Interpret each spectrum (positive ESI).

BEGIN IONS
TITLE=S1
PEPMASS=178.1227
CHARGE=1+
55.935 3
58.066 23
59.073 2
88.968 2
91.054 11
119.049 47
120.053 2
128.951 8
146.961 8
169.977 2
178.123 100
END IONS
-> Composition C11H16NO+; not identified further. Confidence 1.00. Retention 17 s.
Annotated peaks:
  58.066: C3H8N+
  91.054: C7H7+ (C4H9NO lost)
  119.049: C8H7O+ (C3H9N lost)
  178.123: C11H16NO+ (precursor)
Chance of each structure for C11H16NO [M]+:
  0.24 (2-formylphenyl)methyl-trimethylazanium, C[N+](C)(C)Cc1ccccc1C=O
  0.14 trimethyl(phenacyl)azanium, C[N+](C)(C)CC(=O)c1ccccc1
  0.10 (3-formylphenyl)methyl-trimethylazanium, C[N+](C)(C)Cc1cccc(C=O)c1
  0.06 (4-formylphenyl)methyl-trimethylazanium, C[N+](C)(C)Cc1ccc(C=O)cc1
  0.46 something else

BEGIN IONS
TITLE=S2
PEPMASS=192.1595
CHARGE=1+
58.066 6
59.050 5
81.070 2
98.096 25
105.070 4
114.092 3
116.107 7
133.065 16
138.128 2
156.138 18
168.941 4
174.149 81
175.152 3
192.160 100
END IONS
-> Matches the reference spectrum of Triisopropanolamine. Formula C9H21NO3, ion [M+H]+, structure CC(O)CN(CC(C)O)CC(C)O. Retention 19 s.
Annotated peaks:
  59.050: C3H7O+
  81.070: C6H9+
  98.096: C6H12N+ (C3H10O3 lost)
  114.092: C6H12NO+ (C3H10O2 lost)
  116.107: C6H14NO+ (C3H8O2 lost)
  138.128: C9H16N+ (3 H2O lost)
  156.138: C9H18NO+ (2 H2O lost)
  174.149: C9H20NO2+ (H2O lost)
  192.160: C9H22NO3+ (precursor)

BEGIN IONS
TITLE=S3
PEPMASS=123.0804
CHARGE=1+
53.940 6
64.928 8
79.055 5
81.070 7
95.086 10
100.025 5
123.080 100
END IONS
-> Composition C8H11O+; not identified further. Confidence 0.99. Retention 152 s.
Annotated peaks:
  79.055: C6H7+ (C2H4O lost)
  81.070: C6H9+ (C2H2O lost)
  95.086: C7H11+ (CO lost)
  123.080: C8H11O+ (precursor)
Chance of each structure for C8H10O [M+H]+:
  0.09 4-methylbicyclo[2.2.1]hept-5-en-2-one, CC12C=CC(C1)C(=O)C2
  0.04 2-cyclohex-3-en-1-ylideneacetaldehyde, O=CC=C1CC=CCC1
  0.87 something else

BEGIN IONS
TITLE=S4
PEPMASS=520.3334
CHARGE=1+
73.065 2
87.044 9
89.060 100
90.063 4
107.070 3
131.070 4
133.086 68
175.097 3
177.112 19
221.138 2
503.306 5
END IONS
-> Putatively undecaethylene glycol (C22H46O12, [M+NH4]+): OCCOCCOCCOCCOCCOCCOCCOCCOCCOCCOCCO. Retention 172 s.
Annotated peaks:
  73.065: C4H9O+
  87.044: C4H7O2+
  89.060: C4H9O2+ (*CCOCCO)
  131.070: C6H11O3+
  133.086: C6H13O3+ (*CCOCCOCCO)
  175.097: C8H15O4+
  177.112: C8H17O4+ (*CCOCCOCCOCCO)
  221.138: C10H21O5+ (*CCOCCOCCOCCOCCO)
  503.306: C22H47O12+ (NH3 lost)

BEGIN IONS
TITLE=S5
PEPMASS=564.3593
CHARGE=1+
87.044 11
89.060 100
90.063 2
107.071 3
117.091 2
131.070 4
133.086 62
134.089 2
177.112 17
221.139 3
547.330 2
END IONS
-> Neutral formula C24H50O13 ([M+NH4]+); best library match dodecaethylene glycol, SMILES OCCOCCOCCOCCOCCOCCOCCOCCOCCOCCOCCOCCO. Stereochemistry is not determined. Compound class: Organooxygen compounds. Retention 178 s.
Annotated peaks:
  87.044: C4H7O2+
  89.060: C4H9O2+ (*CCOCCO)
  117.091: C6H13O2+
  131.070: C6H11O3+
  133.086: C6H13O3+ (*CCOCCOCCO)
  177.112: C8H17O4+ (*CCOCCOCCOCCO)
  221.139: C10H21O5+ (*CCOCCOCCOCCOCCO)

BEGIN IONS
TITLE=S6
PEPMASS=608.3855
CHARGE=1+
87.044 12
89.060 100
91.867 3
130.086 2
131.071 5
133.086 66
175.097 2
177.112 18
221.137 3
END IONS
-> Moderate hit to HO-PEG13-OH, OCCOCCOCCOCCOCCOCCOCCOCCOCCOCCOCCOCCOCCO; C26H54O14 as [M+NH4]+. The formula is firmer than the structure. Retention 183 s.
Annotated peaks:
  87.044: C4H7O2+
  89.060: C4H9O2+
  133.086: C6H13O3+
  177.112: C8H17O4+

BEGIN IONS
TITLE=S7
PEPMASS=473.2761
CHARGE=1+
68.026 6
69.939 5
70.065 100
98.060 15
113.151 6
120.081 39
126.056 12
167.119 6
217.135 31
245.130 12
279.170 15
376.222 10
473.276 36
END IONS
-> C25H37N4O5+; most likely C25H36N4O5 as [M+H]+. No structure assigned. Likely class: Polypeptides. Confidence 0.99. Retention 198 s.
Annotated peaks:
  70.065: C4H8N+
  98.060: C5H8NO+
  120.081: C8H10N+
  126.056: C6H8NO2+
  167.119: C9H15N2O+
  217.135: C13H17N2O+
  245.130: C14H17N2O2+
  279.170: C15H23N2O3+
  376.222: C20H30N3O4+ (C5H7NO lost)
  473.276: C25H37N4O5+ (precursor)
Chance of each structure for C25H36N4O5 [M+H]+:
  0.16 CC(C)CC(NC(=O)C(Cc1ccccc1)NC(=O)C1CCCN1C(=O)C1CCCN1)C(=O)O (in silico)
  0.07 CCC(C)C(NC(=O)C(Cc1ccccc1)NC(=O)C1CCCN1C(=O)C1CCCN1)C(=O)O (in silico)
  0.77 something else

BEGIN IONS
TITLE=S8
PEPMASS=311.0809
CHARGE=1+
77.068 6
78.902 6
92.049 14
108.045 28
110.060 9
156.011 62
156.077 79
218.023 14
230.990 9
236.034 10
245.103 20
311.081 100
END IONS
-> [M+H]+, C12H14N4O4S, COc1cc(NS(=O)(=O)c2ccc(N)cc2)nc(OC)n1, Sulfadimethoxine [level 2] The spectrum does not separate it from Sulfadoxine (COc1ncnc(NS(=O)(=O)c2ccc(N)cc2)c1OC). Retention 242 s.
Annotated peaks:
  92.049: C6H6N+
  108.045: C6H6NO+
  110.060: C6H8NO+
  156.011: C6H6NO2S+
  156.077: C6H10N3O2+
  218.023: C6H8N3O4S+ (C6H7N lost)
  245.103: C12H13N4O2+ (H2O2S lost)
  311.081: C12H15N4O4S+ (precursor)

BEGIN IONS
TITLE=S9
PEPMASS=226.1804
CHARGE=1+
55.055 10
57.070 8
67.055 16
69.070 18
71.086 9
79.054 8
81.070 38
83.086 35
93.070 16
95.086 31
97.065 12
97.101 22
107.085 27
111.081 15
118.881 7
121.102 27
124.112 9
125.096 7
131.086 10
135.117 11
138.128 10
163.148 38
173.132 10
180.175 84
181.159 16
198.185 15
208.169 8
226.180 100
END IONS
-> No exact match. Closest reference: FA 13:1;O2 ([M+H-H2O]+ 227.1642), shifted by -0.9840 (+HN -O). Ion formula C13H24NO2+. Suggests O replaced by NH (such as acid to amide). The link is tentative. Retention 260 s.
Annotated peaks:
  55.055: C4H7+
  57.070: C4H9+
  67.055: C5H7+
  69.070: C5H9+
  71.086: C5H11+
  79.054: C6H7+
  81.070: C6H9+
  83.086: C6H11+
  93.070: C7H9+
  95.086: C7H11+
  97.065: C6H9O+
  97.101: C7H13+
  107.085: C8H11+
  111.081: C7H11O+
  121.102: C9H13+
  124.112: C8H14N+
  125.096: C8H13O+
  135.117: C10H15+ (C3H9NO2 lost)
  138.128: C9H16N+ (C4H8O2 lost)
  163.148: C12H19+ (CH5NO2 lost)
  180.175: C12H22N+ (CH2O2 lost)
  181.159: C12H21O+ (CH3NO lost)
  226.180: C13H24NO2+ (precursor)

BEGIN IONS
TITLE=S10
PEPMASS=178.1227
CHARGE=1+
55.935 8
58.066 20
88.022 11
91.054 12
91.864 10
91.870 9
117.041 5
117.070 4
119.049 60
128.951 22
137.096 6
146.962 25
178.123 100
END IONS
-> Composition C11H16NO+; not identified further. Confidence 1.00. Retention 267 s.
Annotated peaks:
  58.066: C3H8N+
  91.054: C7H7+ (C4H9NO lost)
  117.070: C9H9+ (C2H7NO lost)
  119.049: C8H7O+ (C3H9N lost)
  137.096: C9H13O+ (C2H3N lost)
  178.123: C11H16NO+ (precursor)
Chance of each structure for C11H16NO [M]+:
  0.30 (2-formylphenyl)methyl-trimethylazanium, C[N+](C)(C)Cc1ccccc1C=O
  0.17 trimethyl-(4-methylbenzoyl)azanium, Cc1ccc(C(=O)[N+](C)(C)C)cc1
  0.05 (4-formylphenyl)methyl-trimethylazanium, C[N+](C)(C)Cc1ccc(C=O)cc1
  0.05 trimethyl(phenacyl)azanium, C[N+](C)(C)CC(=O)c1ccccc1
  0.04 (3-formylphenyl)methyl-trimethylazanium, C[N+](C)(C)Cc1cccc(C=O)c1
  0.39 something else

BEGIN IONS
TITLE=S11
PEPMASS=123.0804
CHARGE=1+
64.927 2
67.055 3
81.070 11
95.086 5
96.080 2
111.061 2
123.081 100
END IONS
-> C8H11O+; most likely C8H10O as [M+H]+. No structure assigned. Confidence 0.95. Retention 276 s.
Annotated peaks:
  67.055: C5H7+ (C3H4O lost)
  81.070: C6H9+ (C2H2O lost)
  95.086: C7H11+ (CO lost)
  123.081: C8H11O+ (precursor)

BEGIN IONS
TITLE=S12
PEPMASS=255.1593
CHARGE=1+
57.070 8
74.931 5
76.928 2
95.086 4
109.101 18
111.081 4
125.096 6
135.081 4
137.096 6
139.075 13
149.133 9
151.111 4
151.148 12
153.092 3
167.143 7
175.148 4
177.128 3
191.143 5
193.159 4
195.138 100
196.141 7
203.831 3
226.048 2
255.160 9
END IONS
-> C14H23O4+; most likely C14H22O4 as [M+H]+. No structure assigned. Confidence 0.90. Retention 284 s.
Annotated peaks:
  57.070: C4H9+
  95.086: C7H11+
  109.101: C8H13+
  125.096: C8H13O+
  135.081: C9H11O+
  137.096: C9H13O+
  139.075: C8H11O2+
  149.133: C11H17+
  151.148: C11H19+
  167.143: C11H19O+ (C3H4O3 lost)
  191.143: C13H19O+ (CH2O2 + H2O lost)
  193.159: C13H21O+ (CH2O3 lost)
  195.138: C12H19O2+ (C2H4O2 lost)
  255.160: C14H23O4+ (precursor)

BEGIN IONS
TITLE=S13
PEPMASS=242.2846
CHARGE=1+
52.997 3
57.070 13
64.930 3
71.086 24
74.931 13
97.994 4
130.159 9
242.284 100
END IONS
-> Composition C16H36N+; not identified further. Confidence 1.00. Retention 324 s.
Annotated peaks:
  57.070: C4H9+
  71.086: C5H11+
  130.159: C8H20N+
  242.284: C16H36N+ (precursor)

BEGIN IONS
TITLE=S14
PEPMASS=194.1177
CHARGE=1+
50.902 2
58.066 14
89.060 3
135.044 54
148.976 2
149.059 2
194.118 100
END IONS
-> Composition C11H16NO2+; not identified further. Confidence 0.99. Retention 457 s.
Annotated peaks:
  58.066: C3H8N+
  135.044: C8H7O2+ (C3H9N lost)
  194.118: C11H16NO2+ (precursor)
Chance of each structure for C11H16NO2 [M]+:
  0.15 (4-carboxyphenyl)methyl-trimethylazanium, C[N+](C)(C)Cc1ccc(C(=O)O)cc1
  0.07 C[N+](C)(C)CC(=O)c1ccc(O)cc1 (in silico)
  0.78 something else

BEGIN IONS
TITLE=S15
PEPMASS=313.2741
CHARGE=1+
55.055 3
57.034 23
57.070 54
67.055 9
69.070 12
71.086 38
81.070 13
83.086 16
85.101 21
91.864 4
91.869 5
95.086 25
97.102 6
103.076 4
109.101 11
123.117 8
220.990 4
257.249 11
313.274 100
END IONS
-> Composition C19H37O3+; not identified further. Likely class: Glycerolipids. Confidence 1.00. Retention 461 s.
Annotated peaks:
  55.055: C4H7+
  57.034: C3H5O+
  57.070: C4H9+
  67.055: C5H7+
  69.070: C5H9+
  71.086: C5H11+
  81.070: C6H9+
  83.086: C6H11+
  85.101: C6H13+
  95.086: C7H11+
  97.102: C7H13+
  103.076: C5H11O2+
  109.101: C8H13+
  123.117: C9H15+
  257.249: C16H33O2+ (C3H4O lost)
  313.274: C19H37O3+ (precursor)

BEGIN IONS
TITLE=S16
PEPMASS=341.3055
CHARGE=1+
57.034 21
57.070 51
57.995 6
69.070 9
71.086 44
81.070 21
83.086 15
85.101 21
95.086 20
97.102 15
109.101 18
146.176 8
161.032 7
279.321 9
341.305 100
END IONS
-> Composition C21H41O3+; not identified further. Likely class: Glycerolipids. Confidence 1.00. Retention 502 s.
Annotated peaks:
  57.034: C3H5O+
  57.070: C4H9+
  69.070: C5H9+
  71.086: C5H11+
  81.070: C6H9+
  83.086: C6H11+
  85.101: C6H13+
  95.086: C7H11+
  97.102: C7H13+
  109.101: C8H13+
  341.305: C21H41O3+ (precursor)

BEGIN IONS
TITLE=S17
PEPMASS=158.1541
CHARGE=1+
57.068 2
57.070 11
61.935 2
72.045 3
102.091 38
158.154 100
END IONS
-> C9H20NO+; most likely C9H19NO as [M+H]+. No structure assigned. Confidence 0.90. Retention 551 s.
Annotated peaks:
  57.070: C4H9+
  72.045: C3H6NO+ (C6H14 lost)
  102.091: C5H12NO+ (C4H8 lost)
  158.154: C9H20NO+ (precursor)
Chance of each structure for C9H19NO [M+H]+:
  0.40 N,N-dibutylformamide, CCCCN(C=O)CCCC
  0.06 N-butyl-N-(2-methylpropyl)formamide, CCCCN(C=O)CC(C)C
  0.06 N-tert-butyl-2,2-dimethylpropanamide, CC(C)(C)NC(=O)C(C)(C)C
  0.48 something else

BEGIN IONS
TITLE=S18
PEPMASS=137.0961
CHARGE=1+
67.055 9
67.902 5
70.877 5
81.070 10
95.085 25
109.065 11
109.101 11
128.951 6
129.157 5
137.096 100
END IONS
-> Composition C9H13O+; not identified further. Confidence 1.00. Retention 608 s.
Annotated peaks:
  67.055: C5H7+ (C4H6O lost)
  81.070: C6H9+ (C3H4O lost)
  95.085: C7H11+ (C2H2O lost)
  109.065: C7H9O+ (C2H4 lost)
  109.101: C8H13+ (CO lost)
  137.096: C9H13O+ (precursor)

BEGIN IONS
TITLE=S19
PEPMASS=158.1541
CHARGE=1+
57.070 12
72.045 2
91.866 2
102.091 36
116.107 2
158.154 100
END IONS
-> C9H20NO+; most likely C9H19NO as [M+H]+. No structure assigned. Confidence 0.97. Retention 612 s.
Annotated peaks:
  57.070: C4H9+
  72.045: C3H6NO+ (C6H14 lost)
  102.091: C5H12NO+ (C4H8 lost)
  116.107: C6H14NO+ (C3H6 lost)
  158.154: C9H20NO+ (precursor)

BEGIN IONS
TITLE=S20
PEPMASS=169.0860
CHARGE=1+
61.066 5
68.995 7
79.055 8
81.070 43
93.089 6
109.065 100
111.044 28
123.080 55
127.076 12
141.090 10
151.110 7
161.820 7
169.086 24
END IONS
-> C9H13O3+; most likely C9H12O3 as [M+H]+. No structure assigned. Confidence 0.81. Retention 633 s.
Annotated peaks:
  61.066: C3H9O+
  79.055: C6H7+ (C3H6O3 lost)
  81.070: C6H9+ (C3H4O3 lost)
  109.065: C7H9O+ (C2H4O2 lost)
  111.044: C6H7O2+ (C3H6O lost)
  123.080: C8H11O+ (CH2O2 lost)
  127.076: C7H11O2+ (C2H2O lost)
  141.090: C8H13O2+ (CO lost)
  169.086: C9H13O3+ (precursor)
Chance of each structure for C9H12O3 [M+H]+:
  0.14 3-methyl-2-(3-oxobutyl)-2H-furan-5-one, CC(=O)CCC1OC(=O)C=C1C
  0.14 3,5-dimethyl-5-(2-oxopropyl)furan-2-one, CC(=O)CC1(C)C=C(C)C(=O)O1
  0.05 CC(=O)CCC1=C(C)COC1=O (in silico)
  0.67 something else

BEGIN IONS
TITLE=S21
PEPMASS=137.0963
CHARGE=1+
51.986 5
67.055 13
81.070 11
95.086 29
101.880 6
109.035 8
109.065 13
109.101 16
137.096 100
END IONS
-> Composition C9H13O+; not identified further. Confidence 1.00. Retention 639 s.
Annotated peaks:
  67.055: C5H7+ (C4H6O lost)
  81.070: C6H9+ (C3H4O lost)
  95.086: C7H11+ (C2H2O lost)
  109.065: C7H9O+ (C2H4 lost)
  109.101: C8H13+ (CO lost)
  137.096: C9H13O+ (precursor)
Chance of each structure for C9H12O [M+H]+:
  0.05 4-Ethyl-2-methylphenol, CCc1ccc(O)c(C)c1
  0.04 2-Ethyl-6-methylphenol, CCc1cccc(C)c1O
  0.04 Cc1ccc(C(C)O)cc1
  0.03 2-Ethyl-4-methylphenol, CCc1cc(C)ccc1O
  0.84 something else

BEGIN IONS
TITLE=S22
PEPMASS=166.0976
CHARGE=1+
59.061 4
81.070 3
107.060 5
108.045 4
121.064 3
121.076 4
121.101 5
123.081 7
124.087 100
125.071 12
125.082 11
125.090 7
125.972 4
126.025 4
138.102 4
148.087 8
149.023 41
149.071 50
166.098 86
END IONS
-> C8H12N3O+; most likely C8H11N3O as [M+H]+. No structure assigned. Confidence 0.95. Retention 706 s.
Annotated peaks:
  59.061: C2H7N2+
  107.060: C6H7N2+ (C2H5NO lost)
  108.045: C6H6NO+ (C2H6N2 lost)
  124.087: C6H10N3+ (C2H2O lost)
  125.071: C6H9N2O+ (C2H3N lost)
  148.087: C8H10N3+ (H2O lost)
  149.071: C8H9N2O+ (NH3 lost)
  166.098: C8H12N3O+ (precursor)
Chance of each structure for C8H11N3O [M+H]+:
  0.08 N-(2,4-diaminophenyl)acetamide, CC(=O)Nc1ccc(N)cc1N
  0.05 CC(=O)Nc1nc(N)ccc1C (in silico)
  0.04 CC(=O)Nc1ccc(C)c(N)n1 (in silico)
  0.04 N-(3,4-diaminophenyl)acetamide, CC(=O)Nc1ccc(N)c(N)c1
  0.03 CC(=O)Nc1cc(C)cc(N)n1 (in silico)
  0.76 something else

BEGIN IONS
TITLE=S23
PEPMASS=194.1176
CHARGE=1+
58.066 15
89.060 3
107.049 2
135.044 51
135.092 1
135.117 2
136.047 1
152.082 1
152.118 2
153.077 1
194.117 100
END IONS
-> Composition C11H16NO2+; not identified further. Confidence 1.00. Retention 710 s.
Annotated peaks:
  58.066: C3H8N+
  107.049: C7H7O+ (C4H9NO lost)
  135.044: C8H7O2+ (C3H9N lost)
  194.117: C11H16NO2+ (precursor)
Chance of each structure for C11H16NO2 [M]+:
  0.41 (4-carboxyphenyl)methyl-trimethylazanium, C[N+](C)(C)Cc1ccc(C(=O)O)cc1
  0.59 something else

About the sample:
Organism listed for the study: Bacteria
Instrument: Q Exactive
Strain: JB232
Title: Cheese culture extracts 20190516
Keywords: cheese, bacteria, siderophore
